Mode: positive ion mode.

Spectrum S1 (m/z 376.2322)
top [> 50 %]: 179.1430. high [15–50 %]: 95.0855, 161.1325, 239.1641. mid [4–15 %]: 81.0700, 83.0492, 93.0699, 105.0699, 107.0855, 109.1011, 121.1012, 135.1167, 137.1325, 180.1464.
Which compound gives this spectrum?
Likely formula C18H30O7 ([M+NH4]+, ion C18H34NO7+). Elutes at 317 s.
Fragment ions: 81.0700 C6H9+; 83.0492 C5H7O+; 93.0699 C7H9+; 95.0855 C7H11+; 105.0699 C8H9+; 107.0855 C8H11+; 109.1011 C8H13+; 121.1012 C9H13+; 135.1167 C10H15+; 137.1325 C10H17+; 161.1325 C12H17+; 179.1430 C12H19O+; 239.1641 C14H23O3+

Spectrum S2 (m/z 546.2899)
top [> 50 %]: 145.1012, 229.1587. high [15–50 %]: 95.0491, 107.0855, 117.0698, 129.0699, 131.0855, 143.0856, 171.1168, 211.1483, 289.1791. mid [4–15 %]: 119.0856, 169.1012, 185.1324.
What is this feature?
Likely formula C26H40O11 ([M+NH4]+, ion C26H44NO11+). Elutes at 318 s.
Fragment ions: 95.0491 C6H7O+; 107.0855 C8H11+; 117.0698 C9H9+; 119.0856 C9H11+; 129.0699 C10H9+; 131.0855 C10H11+; 143.0856 C11H11+; 145.1012 C11H13+; 169.1012 C13H13+; 171.1168 C13H15+; 185.1324 C14H17+; 211.1483 C16H19+; 229.1587 C16H21O+; 289.1791 C18H25O3+

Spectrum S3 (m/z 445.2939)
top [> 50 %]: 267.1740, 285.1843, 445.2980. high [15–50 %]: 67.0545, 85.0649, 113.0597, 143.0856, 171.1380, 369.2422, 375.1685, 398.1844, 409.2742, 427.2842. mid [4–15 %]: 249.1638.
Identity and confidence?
Unassigned. Elutes at 318 s.

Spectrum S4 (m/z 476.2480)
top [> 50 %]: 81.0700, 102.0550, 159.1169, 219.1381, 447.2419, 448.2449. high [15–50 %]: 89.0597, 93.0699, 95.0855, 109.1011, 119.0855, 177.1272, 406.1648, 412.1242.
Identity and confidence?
The ion is C22H38NO10+. Elutes at 319 s.
Fragment ions: 81.0700 C6H9+; 89.0597 C4H9O2+; 93.0699 C7H9+; 95.0855 C7H11+; 109.1011 C8H13+; 119.0855 C9H11+; 159.1169 C12H15+; 177.1272 C12H17O+; 219.1381 C14H19O2+

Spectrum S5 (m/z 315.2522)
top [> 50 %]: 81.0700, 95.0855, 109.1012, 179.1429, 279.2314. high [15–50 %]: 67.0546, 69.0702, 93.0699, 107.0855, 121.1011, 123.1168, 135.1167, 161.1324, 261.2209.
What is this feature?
Likely formula C18H34O4 ([M+H]+, ion C18H35O4+). Elutes at 319 s.
Structure candidates for C18H34O4 [M+H]+, most likely first: 18-hydroxy-(9,10)-epoxy-octadecanoate, O=C(O)CCCCCCCC1OC1CCCCCCCCO (10%); other (90%)
Fragment ions: 67.0546 C5H7+; 69.0702 C5H9+; 81.0700 C6H9+; 93.0699 C7H9+; 95.0855 C7H11+; 107.0855 C8H11+; 109.1012 C8H13+; 121.1011 C9H13+; 123.1168 C9H15+; 135.1167 C10H15+; 161.1324 C12H17+; 261.2209 C18H29O+; 279.2314 C18H31O2+

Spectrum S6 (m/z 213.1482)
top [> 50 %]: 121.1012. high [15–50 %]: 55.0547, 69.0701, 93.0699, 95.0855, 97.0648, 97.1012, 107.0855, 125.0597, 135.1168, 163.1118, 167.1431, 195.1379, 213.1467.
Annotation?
The ion is C12H21O3+. Elutes at 320 s.
Structure candidates for C12H20O3 [M+H]+, most likely first: 2-hexyl-4-methoxy-2,3-dihydropyran-6-one, CCCCCCC1CC(OC)=CC(=O)O1 (18%); other (82%)
Fragment ions: 55.0547 C4H7+; 69.0701 C5H9+; 93.0699 C7H9+; 95.0855 C7H11+; 97.0648 C6H9O+; 97.1012 C7H13+; 107.0855 C8H11+; 121.1012 C9H13+; 125.0597 C7H9O2+; 135.1168 C10H15+; 163.1118 C11H15O+; 167.1431 C11H19O+; 195.1379 C12H19O2+; 213.1467 C12H21O3+ precursor

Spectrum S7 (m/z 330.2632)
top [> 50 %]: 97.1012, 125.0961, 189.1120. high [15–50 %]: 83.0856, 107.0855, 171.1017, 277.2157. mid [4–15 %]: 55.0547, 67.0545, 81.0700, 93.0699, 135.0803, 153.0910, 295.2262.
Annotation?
The ion is C18H36NO4+. Class: Fatty Acyls. Elutes at 320 s.
Fragment ions: 55.0547 C4H7+; 67.0545 C5H7+; 81.0700 C6H9+; 83.0856 C6H11+; 93.0699 C7H9+; 97.1012 C7H13+; 107.0855 C8H11+; 125.0961 C8H13O+; 135.0803 C9H11O+; 153.0910 C9H13O2+; 171.1017 C9H15O3+; 189.1120 C9H17O4+; 277.2157 C18H29O2+; 295.2262 C18H31O3+

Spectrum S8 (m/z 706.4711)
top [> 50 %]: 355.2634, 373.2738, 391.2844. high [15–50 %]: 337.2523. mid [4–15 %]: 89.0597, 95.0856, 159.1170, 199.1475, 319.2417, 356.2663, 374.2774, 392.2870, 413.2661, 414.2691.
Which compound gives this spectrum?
Unknown. Elutes at 320 s.

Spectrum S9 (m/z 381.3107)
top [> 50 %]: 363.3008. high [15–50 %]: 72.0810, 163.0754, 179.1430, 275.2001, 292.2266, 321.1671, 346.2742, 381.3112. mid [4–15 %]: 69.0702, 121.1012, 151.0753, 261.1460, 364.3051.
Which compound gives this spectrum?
Likely formula C22H40N2O3 ([M+H]+, ion C22H41N2O3+). Elutes at 320 s.
Fragment ions: 69.0702 C5H9+; 72.0810 C4H10N+; 121.1012 C9H13+; 151.0753 C9H11O2+; 163.0754 C10H11O2+; 179.1430 C12H19O+; 292.2266 C18H30NO2+; 346.2742 C22H36NO2+; 363.3008 C22H39N2O2+; 381.3112 C22H41N2O3+ precursor

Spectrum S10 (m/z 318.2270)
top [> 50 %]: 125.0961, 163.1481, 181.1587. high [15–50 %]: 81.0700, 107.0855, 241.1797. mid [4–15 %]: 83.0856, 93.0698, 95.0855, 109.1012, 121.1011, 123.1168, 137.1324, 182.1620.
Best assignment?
Likely formula C16H28O5 ([M+NH4]+, ion C16H32NO5+). Elutes at 321 s.
Fragment ions: 81.0700 C6H9+; 83.0856 C6H11+; 93.0698 C7H9+; 95.0855 C7H11+; 107.0855 C8H11+; 109.1012 C8H13+; 121.1011 C9H13+; 123.1168 C9H15+; 125.0961 C8H13O+; 137.1324 C10H17+; 163.1481 C12H19+; 181.1587 C12H21O+; 241.1797 C14H25O3+

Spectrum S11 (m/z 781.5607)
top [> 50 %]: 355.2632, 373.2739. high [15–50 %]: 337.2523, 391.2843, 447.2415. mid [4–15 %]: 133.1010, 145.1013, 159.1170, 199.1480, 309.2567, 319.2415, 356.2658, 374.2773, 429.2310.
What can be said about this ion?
The ion is C48H77O8+. Class: Steroids and steroid derivatives. Elutes at 321 s.
Fragment ions: 145.1013 C11H13+; 159.1170 C12H15+; 199.1480 C15H19+; 309.2567 C23H33+; 319.2415 C24H31+; 337.2523 C24H33O+; 355.2632 C24H35O2+; 373.2739 C24H37O3+; 391.2843 C24H39O4+

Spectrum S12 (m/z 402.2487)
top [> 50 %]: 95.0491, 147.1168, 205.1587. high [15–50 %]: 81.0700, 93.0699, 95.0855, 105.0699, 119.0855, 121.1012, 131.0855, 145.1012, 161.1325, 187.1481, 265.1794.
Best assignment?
Likely formula C20H32O7 ([M+NH4]+, ion C20H36NO7+). Elutes at 322 s.
Fragment ions: 81.0700 C6H9+; 93.0699 C7H9+; 95.0491 C6H7O+; 95.0855 C7H11+; 105.0699 C8H9+; 119.0855 C9H11+; 121.1012 C9H13+; 131.0855 C10H11+; 145.1012 C11H13+; 147.1168 C11H15+; 161.1325 C12H17+; 187.1481 C14H19+; 205.1587 C14H21O+; 265.1794 C16H25O3+

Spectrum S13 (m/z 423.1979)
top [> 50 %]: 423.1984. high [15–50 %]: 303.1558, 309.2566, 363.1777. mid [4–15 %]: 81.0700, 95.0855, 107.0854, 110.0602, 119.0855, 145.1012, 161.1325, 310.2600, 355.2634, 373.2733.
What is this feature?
Likely formula C20H32O8 ([M+Na]+, ion C20H32NaO8+). Elutes at 323 s.
Fragment ions: 81.0700 C6H9+; 95.0855 C7H11+; 107.0854 C8H11+; 119.0855 C9H11+; 145.1012 C11H13+; 161.1325 C12H17+; 303.1558 C16H24NaO4+; 363.1777 C18H28NaO6+; 423.1984 C20H32NaO8+ precursor

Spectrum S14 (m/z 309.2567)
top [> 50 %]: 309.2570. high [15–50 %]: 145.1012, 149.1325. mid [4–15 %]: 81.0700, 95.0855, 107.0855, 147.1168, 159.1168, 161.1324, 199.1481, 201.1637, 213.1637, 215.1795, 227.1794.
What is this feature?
The ion is C23H33+. May be an in-source fragment. Elutes at 324 s.
Fragment ions: 81.0700 C6H9+; 95.0855 C7H11+; 107.0855 C8H11+; 145.1012 C11H13+; 147.1168 C11H15+; 149.1325 C11H17+; 159.1168 C12H15+; 161.1324 C12H17+; 199.1481 C15H19+; 201.1637 C15H21+; 213.1637 C16H21+; 215.1795 C16H23+; 227.1794 C17H23+; 309.2570 C23H33+ precursor

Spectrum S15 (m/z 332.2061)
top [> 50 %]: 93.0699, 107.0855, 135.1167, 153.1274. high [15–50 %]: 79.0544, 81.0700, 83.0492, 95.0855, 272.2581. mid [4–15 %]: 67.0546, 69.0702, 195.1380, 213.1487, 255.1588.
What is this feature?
Likely formula C16H26O6 ([M+NH4]+, ion C16H30NO6+). Elutes at 325 s.
Fragment ions: 67.0546 C5H7+; 69.0702 C5H9+; 79.0544 C6H7+; 81.0700 C6H9+; 83.0492 C5H7O+; 93.0699 C7H9+; 95.0855 C7H11+; 107.0855 C8H11+; 135.1167 C10H15+; 153.1274 C10H17O+; 195.1380 C12H19O2+; 213.1487 C12H21O3+; 255.1588 C14H23O4+

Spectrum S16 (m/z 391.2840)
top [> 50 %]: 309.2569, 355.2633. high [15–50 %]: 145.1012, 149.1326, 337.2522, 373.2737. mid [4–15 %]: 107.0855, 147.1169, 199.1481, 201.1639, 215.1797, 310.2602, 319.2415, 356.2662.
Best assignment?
C24H38O4, seen as [M+H]+. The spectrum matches 12-Ketolithocholic acid, CC(CCC(=O)O)C1CCC2C3CCC4CC(O)CCC4(C)C3CC(=O)C12C (MSI level 2). Elutes at 325 s.
Fragment ions: 107.0855 C8H11+; 145.1012 C11H13+; 147.1169 C11H15+; 149.1326 C11H17+; 199.1481 C15H19+; 201.1639 C15H21+; 215.1797 C16H23+; 309.2569 C23H33+; 319.2415 C24H31+; 337.2522 C24H33O+; 355.2633 C24H35O2+; 373.2737 C24H37O3+

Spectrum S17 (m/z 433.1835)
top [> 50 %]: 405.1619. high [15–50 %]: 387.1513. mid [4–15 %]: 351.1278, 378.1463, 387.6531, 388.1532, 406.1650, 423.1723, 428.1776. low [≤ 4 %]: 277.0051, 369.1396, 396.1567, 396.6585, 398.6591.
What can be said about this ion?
Unknown. Elutes at 325 s.

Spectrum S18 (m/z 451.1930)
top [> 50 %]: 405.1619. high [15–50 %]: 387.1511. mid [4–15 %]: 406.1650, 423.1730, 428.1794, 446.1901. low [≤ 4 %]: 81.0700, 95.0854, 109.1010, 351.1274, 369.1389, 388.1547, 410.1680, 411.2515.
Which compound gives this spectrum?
Not annotated. Elutes at 326 s.

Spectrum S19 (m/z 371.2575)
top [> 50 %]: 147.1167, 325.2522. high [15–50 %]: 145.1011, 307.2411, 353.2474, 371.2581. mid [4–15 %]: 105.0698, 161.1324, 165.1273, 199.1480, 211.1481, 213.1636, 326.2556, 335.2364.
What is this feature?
The ion is C24H35O3+. Elutes at 326 s.
Fragment ions: 105.0698 C8H9+; 145.1011 C11H13+; 147.1167 C11H15+; 161.1324 C12H17+; 165.1273 C11H17O+; 199.1480 C15H19+; 211.1481 C16H19+; 213.1636 C16H21+; 307.2411 C23H31+; 325.2522 C23H33O+; 335.2364 C24H31O+; 353.2474 C24H33O2+; 371.2581 C24H35O3+ precursor

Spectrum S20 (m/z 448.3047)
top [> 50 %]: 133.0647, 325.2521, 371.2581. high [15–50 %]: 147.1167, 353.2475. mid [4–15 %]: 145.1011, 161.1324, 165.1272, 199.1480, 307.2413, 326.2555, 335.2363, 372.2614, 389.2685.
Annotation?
Likely formula C26H38O5 ([M+NH4]+, ion C26H42NO5+). Class: Steroids and steroid derivatives. Elutes at 327 s.
Fragment ions: 133.0647 C9H9O+; 145.1011 C11H13+; 147.1167 C11H15+; 161.1324 C12H17+; 165.1272 C11H17O+; 199.1480 C15H19+; 307.2413 C23H31+; 325.2521 C23H33O+; 335.2363 C24H31O+; 353.2475 C24H33O2+; 371.2581 C24H35O3+; 389.2685 C24H37O4+

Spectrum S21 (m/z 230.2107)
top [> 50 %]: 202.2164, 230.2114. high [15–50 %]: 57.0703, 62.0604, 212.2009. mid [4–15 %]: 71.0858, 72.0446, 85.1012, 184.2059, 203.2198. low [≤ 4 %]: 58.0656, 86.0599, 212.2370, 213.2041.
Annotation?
Likely formula C13H27NO2 ([M+H]+, ion C13H28NO2+). Elutes at 327 s.
Fragment ions: 57.0703 C4H9+; 62.0604 C2H8NO+; 71.0858 C5H11+; 72.0446 C3H6NO+; 85.1012 C6H13+; 184.2059 C12H26N+; 202.2164 C12H28NO+; 212.2009 C13H26NO+; 230.2114 C13H28NO2+ precursor

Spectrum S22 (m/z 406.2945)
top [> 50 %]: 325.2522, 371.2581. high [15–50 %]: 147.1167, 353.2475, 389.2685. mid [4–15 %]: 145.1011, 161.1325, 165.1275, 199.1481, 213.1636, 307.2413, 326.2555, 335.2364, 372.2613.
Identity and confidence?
The ion is C24H40NO4+. Elutes at 328 s.
Fragment ions: 145.1011 C11H13+; 147.1167 C11H15+; 161.1325 C12H17+; 165.1275 C11H17O+; 199.1481 C15H19+; 213.1636 C16H21+; 307.2413 C23H31+; 325.2522 C23H33O+; 335.2364 C24H31O+; 353.2475 C24H33O2+; 371.2581 C24H35O3+; 389.2685 C24H37O4+

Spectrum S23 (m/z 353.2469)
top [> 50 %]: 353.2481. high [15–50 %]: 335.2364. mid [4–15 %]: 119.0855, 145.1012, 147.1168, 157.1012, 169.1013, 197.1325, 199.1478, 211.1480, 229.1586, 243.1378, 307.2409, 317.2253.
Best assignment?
The ion is C24H33O2+. Class: Steroids and steroid derivatives. May be an in-source fragment. Co-elutes with S19, which gives this ion as a fragment: possibly formed in the source. Elutes at 328 s.
Fragment ions: 119.0855 C9H11+; 145.1012 C11H13+; 147.1168 C11H15+; 157.1012 C12H13+; 169.1013 C13H13+; 197.1325 C15H17+; 199.1478 C15H19+; 211.1480 C16H19+; 229.1586 C16H21O+; 243.1378 C16H19O2+; 307.2409 C23H31+; 317.2253 C24H29+; 335.2364 C24H31O+; 353.2481 C24H33O2+ precursor

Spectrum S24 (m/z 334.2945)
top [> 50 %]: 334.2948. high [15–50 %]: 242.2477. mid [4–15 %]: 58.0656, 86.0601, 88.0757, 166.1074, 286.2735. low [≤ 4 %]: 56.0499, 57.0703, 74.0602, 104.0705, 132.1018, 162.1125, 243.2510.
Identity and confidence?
The ion is C18H40NO4+. Class: Organonitrogen compounds. Elutes at 330 s.
Fragment ions: 56.0499 C3H6N+; 57.0703 C4H9+; 58.0656 C3H8N+; 74.0602 C3H8NO+; 86.0601 C4H8NO+; 88.0757 C4H10NO+; 104.0705 C4H10NO2+; 132.1018 C6H14NO2+; 162.1125 C7H16NO3+; 166.1074 C6H16NO4+; 242.2477 C15H32NO+; 286.2735 C17H36NO2+; 334.2948 C18H40NO4+ precursor

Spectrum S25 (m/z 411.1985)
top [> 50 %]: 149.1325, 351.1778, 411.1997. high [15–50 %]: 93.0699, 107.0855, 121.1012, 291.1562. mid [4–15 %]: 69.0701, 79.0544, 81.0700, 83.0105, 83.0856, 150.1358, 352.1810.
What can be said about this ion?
Likely formula C19H32O8 ([M+Na]+, ion C19H32NaO8+). Class: Carboxylic acids and derivatives. Elutes at 330 s.
Fragment ions: 69.0701 C5H9+; 79.0544 C6H7+; 81.0700 C6H9+; 83.0105 C2H4NaO2+; 83.0856 C6H11+; 93.0699 C7H9+; 107.0855 C8H11+; 121.1012 C9H13+; 149.1325 C11H17+; 291.1562 C15H24NaO4+; 351.1778 C17H28NaO6+; 411.1997 C19H32NaO8+ precursor

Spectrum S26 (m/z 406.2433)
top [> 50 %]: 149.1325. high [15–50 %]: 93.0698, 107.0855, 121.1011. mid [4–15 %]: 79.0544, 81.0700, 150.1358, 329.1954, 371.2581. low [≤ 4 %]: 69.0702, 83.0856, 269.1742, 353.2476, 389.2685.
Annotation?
Likely formula C19H32O8 ([M+NH4]+, ion C19H36NO8+). Class: Carboxylic acids and derivatives. Elutes at 330 s.
Fragment ions: 79.0544 C6H7+; 81.0700 C6H9+; 93.0698 C7H9+; 107.0855 C8H11+; 121.1011 C9H13+; 149.1325 C11H17+; 329.1954 C17H29O6+

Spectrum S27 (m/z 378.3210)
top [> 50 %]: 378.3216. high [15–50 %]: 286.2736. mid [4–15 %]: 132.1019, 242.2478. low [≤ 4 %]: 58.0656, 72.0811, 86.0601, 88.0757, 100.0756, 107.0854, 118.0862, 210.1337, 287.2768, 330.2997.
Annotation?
The ion is C20H44NO5+. Elutes at 331 s.
Fragment ions: 58.0656 C3H8N+; 72.0811 C4H10N+; 86.0601 C4H8NO+; 88.0757 C4H10NO+; 100.0756 C5H10NO+; 107.0854 C8H11+; 118.0862 C5H12NO2+; 132.1019 C6H14NO2+; 210.1337 C8H20NO5+; 242.2478 C15H32NO+; 286.2736 C17H36NO2+; 330.2997 C19H40NO3+; 378.3216 C20H44NO5+ precursor

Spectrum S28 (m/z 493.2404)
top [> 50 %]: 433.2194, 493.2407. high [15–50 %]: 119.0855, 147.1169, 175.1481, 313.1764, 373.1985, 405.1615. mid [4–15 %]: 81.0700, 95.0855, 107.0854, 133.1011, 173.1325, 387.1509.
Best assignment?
Likely formula C24H38O9 ([M+Na]+, ion C24H38NaO9+). Elutes at 331 s.
Fragment ions: 81.0700 C6H9+; 95.0855 C7H11+; 107.0854 C8H11+; 119.0855 C9H11+; 147.1169 C11H15+; 173.1325 C13H17+; 175.1481 C13H19+; 313.1764 C18H26NaO3+; 373.1985 C20H30NaO5+; 433.2194 C22H34NaO7+; 493.2407 C24H38NaO9+ precursor

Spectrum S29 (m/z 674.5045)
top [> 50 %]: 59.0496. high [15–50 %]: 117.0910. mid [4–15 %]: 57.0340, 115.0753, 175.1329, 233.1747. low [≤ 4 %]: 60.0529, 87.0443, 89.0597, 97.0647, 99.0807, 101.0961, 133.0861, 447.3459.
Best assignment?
PPG (11), CC(O)COC(C)COC(C)COC(C)COC(C)COC(C)COC(C)COC(C)COC(C)COC(C)COC(C)CO; C33H68O12, [M+NH4]+. No standard was run. Class: Organooxygen compounds. Elutes at 332 s.
Structure candidates for C33H68O12 [M+NH4]+, most likely first: PPG (11), CC(O)COC(C)COC(C)COC(C)COC(C)COC(C)COC(C)COC(C)COC(C)COC(C)COC(C)CO (94%); other (6%)
Fragment ions: 57.0340 C3H5O+; 59.0496 C3H7O+; 115.0753 C6H11O2+; 117.0910 C6H13O2+; 175.1329 C9H19O3+; 233.1747 C12H25O4+

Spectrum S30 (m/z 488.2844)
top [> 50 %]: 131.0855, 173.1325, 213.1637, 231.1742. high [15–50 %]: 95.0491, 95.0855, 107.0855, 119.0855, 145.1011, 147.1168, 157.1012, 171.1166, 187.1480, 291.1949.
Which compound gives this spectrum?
Likely formula C24H38O9 ([M+NH4]+, ion C24H42NO9+). Elutes at 332 s.
Fragment ions: 95.0491 C6H7O+; 95.0855 C7H11+; 107.0855 C8H11+; 119.0855 C9H11+; 131.0855 C10H11+; 145.1011 C11H13+; 147.1168 C11H15+; 157.1012 C12H13+; 171.1166 C13H15+; 173.1325 C13H17+; 187.1480 C14H19+; 213.1637 C16H21+; 231.1742 C16H23O+; 291.1949 C18H27O3+

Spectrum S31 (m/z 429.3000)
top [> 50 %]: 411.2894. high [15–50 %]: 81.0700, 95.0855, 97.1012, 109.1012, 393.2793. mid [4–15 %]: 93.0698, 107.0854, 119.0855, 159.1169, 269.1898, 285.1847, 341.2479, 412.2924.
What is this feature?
The ion is C27H41O4+. Class: Steroids and steroid derivatives. Elutes at 332 s.
Fragment ions: 81.0700 C6H9+; 93.0698 C7H9+; 95.0855 C7H11+; 97.1012 C7H13+; 107.0854 C8H11+; 109.1012 C8H13+; 119.0855 C9H11+; 159.1169 C12H15+; 269.1898 C19H25O+; 285.1847 C19H25O2+; 341.2479 C23H33O2+; 393.2793 C27H37O2+; 411.2894 C27H39O3+

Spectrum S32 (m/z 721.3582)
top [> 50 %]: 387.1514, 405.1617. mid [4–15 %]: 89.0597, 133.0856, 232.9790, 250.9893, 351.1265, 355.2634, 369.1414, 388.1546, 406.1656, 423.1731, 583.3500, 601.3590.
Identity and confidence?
Unknown. Elutes at 333 s.

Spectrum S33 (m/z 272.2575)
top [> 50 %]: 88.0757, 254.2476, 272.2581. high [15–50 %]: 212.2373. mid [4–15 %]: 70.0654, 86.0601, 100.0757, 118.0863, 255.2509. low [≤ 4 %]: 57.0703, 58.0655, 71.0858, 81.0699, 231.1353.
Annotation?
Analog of N-(10-hydroxy-10-methylundecyl)acetamide (CC(=O)NCCCCCCCCCC(C)(C)O); mass difference +28.0313, +C2H4. Likely C16H33NO2, observed as [M+H]+. Treat the relationship as a lead only. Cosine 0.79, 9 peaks. Elutes at 334 s.
Fragment ions: 57.0703 C4H9+; 71.0858 C5H11+; 88.0757 C4H10NO+; 100.0757 C5H10NO+; 212.2373 C14H30N+; 254.2476 C16H32NO+; 272.2581 C16H34NO2+ precursor

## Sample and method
Source: Homo sapiens
MS platform: Q Exactive
Study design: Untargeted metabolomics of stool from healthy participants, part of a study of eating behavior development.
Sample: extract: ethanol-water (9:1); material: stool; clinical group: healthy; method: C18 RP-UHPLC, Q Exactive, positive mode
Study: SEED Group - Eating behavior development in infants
Keywords: Metabolomics
